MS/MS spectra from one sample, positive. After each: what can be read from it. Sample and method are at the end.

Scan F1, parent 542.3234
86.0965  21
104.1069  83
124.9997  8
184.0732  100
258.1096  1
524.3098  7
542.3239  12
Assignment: Level 3: LPC 20:5 | C28H48NO7P | [M+H]+. Retention 4.5 min.
Assigned peaks: m/z 86.0965 C5H12N+; m/z 104.1069 C5H14NO+; m/z 124.9997 C2H6O4P+; m/z 184.0732 C5H15NO4P+; m/z 542.3239 C28H49NO7P+ precursor

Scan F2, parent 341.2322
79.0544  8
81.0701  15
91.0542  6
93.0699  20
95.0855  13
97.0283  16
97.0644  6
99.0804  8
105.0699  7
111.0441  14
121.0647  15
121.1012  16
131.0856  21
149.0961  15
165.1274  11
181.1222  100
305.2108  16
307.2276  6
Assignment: The ion is C19H33O5+. Retention 4.5 min.
Assigned peaks: m/z 79.0544 C6H7+; m/z 81.0701 C6H9+; m/z 91.0542 C7H7+; m/z 93.0699 C7H9+; m/z 95.0855 C7H11+; m/z 97.0283 C5H5O2+; m/z 97.0644 C6H9O+; m/z 99.0804 C6H11O+; m/z 105.0699 C8H9+; m/z 111.0441 C6H7O2+; m/z 121.0647 C8H9O+; m/z 121.1012 C9H13+; m/z 131.0856 C10H11+; m/z 149.0961 C10H13O+; m/z 165.1274 C11H17O+; m/z 181.1222 C11H17O2+; m/z 305.2108 C19H29O3+ (loss of 2 H2O)

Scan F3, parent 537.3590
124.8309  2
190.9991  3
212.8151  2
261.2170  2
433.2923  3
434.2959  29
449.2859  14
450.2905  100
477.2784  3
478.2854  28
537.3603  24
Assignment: No annotation. Retention 4.5 min.

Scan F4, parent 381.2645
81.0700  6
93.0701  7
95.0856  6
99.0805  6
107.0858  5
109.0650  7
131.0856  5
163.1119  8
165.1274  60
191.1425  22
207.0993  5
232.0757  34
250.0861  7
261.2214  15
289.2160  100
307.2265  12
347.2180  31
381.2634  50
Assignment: The ion is C22H37O5+. Retention 4.6 min.
Assigned peaks: m/z 81.0700 C6H9+; m/z 93.0701 C7H9+; m/z 95.0856 C7H11+; m/z 99.0805 C6H11O+; m/z 107.0858 C8H11+; m/z 109.0650 C7H9O+; m/z 131.0856 C10H11+; m/z 163.1119 C11H15O+; m/z 165.1274 C11H17O+; m/z 191.1425 C13H19O+; m/z 261.2214 C18H29O+; m/z 289.2160 C19H29O2+ (loss of C3H8O3); m/z 307.2265 C19H31O3+ (loss of C3H6O2); m/z 381.2634 C22H37O5+ precursor

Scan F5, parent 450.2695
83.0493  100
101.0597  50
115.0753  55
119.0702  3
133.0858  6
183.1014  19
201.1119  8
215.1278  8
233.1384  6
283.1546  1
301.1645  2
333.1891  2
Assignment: C21H40NO9+; most likely C21H36O9 as [M+NH4]+. No structure assigned. Likely class: Carboxylic acids and derivatives. Retention 4.6 min.
Assigned peaks: m/z 83.0493 C5H7O+; m/z 101.0597 C5H9O2+; m/z 115.0753 C6H11O2+; m/z 133.0858 C6H13O3+; m/z 183.1014 C10H15O3+; m/z 201.1119 C10H17O4+; m/z 215.1278 C11H19O4+; m/z 233.1384 C11H21O5+

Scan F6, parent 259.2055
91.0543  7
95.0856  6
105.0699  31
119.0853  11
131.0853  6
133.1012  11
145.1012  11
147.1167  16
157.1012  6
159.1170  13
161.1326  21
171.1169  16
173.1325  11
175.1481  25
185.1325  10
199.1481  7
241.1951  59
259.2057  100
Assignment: The ion is C18H27O+. Likely class: Fatty Acyls. Retention 4.6 min.
Assigned peaks: m/z 91.0543 C7H7+; m/z 95.0856 C7H11+; m/z 105.0699 C8H9+; m/z 119.0853 C9H11+; m/z 131.0853 C10H11+; m/z 133.1012 C10H13+; m/z 145.1012 C11H13+; m/z 147.1167 C11H15+; m/z 157.1012 C12H13+; m/z 159.1170 C12H15+; m/z 161.1326 C12H17+ (loss of C6H10O); m/z 171.1169 C13H15+ (loss of C5H12O); m/z 173.1325 C13H17+ (loss of C5H10O); m/z 175.1481 C13H19+ (loss of C5H8O); m/z 185.1325 C14H17+ (loss of C4H10O); m/z 199.1481 C15H19+ (loss of C3H8O); m/z 241.1951 C18H25+ (loss of H2O); m/z 259.2057 C18H27O+ precursor

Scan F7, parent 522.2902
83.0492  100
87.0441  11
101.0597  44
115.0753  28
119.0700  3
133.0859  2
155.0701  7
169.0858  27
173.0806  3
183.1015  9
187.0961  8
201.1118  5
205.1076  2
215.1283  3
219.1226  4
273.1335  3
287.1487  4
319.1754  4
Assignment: C24H44NO11+; most likely C24H40O11 as [M+NH4]+. No structure assigned. Likely class: Carboxylic acids and derivatives. Retention 4.6 min.
Assigned peaks: m/z 83.0492 C5H7O+; m/z 87.0441 C4H7O2+; m/z 101.0597 C5H9O2+; m/z 115.0753 C6H11O2+; m/z 155.0701 C8H11O3+; m/z 169.0858 C9H13O3+; m/z 183.1015 C10H15O3+; m/z 187.0961 C9H15O4+; m/z 201.1118 C10H17O4+

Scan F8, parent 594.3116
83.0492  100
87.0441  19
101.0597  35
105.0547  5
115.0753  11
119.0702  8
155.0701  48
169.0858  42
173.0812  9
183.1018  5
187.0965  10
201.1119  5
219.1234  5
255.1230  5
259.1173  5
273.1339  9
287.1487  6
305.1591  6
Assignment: C27H48NO13+; most likely C27H44O13 as [M+NH4]+. No structure assigned. Retention 4.6 min.
Assigned peaks: m/z 83.0492 C5H7O+; m/z 87.0441 C4H7O2+; m/z 101.0597 C5H9O2+; m/z 105.0547 C4H9O3+; m/z 115.0753 C6H11O2+; m/z 119.0702 C5H11O3+; m/z 155.0701 C8H11O3+; m/z 169.0858 C9H13O3+; m/z 173.0812 C8H13O4+; m/z 183.1018 C10H15O3+; m/z 187.0965 C9H15O4+; m/z 201.1119 C10H17O4+; m/z 219.1234 C10H19O5+; m/z 255.1230 C13H19O5+; m/z 259.1173 C12H19O6+; m/z 273.1339 C13H21O6+; m/z 287.1487 C14H23O6+; m/z 305.1591 C14H25O7+

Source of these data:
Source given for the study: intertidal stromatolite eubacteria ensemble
MS platform: Q Exactive
Preparation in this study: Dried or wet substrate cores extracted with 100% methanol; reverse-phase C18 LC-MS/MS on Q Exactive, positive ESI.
Core depth: top
Extract: methanol (100%)
Material: stromatolite substrate core
Method: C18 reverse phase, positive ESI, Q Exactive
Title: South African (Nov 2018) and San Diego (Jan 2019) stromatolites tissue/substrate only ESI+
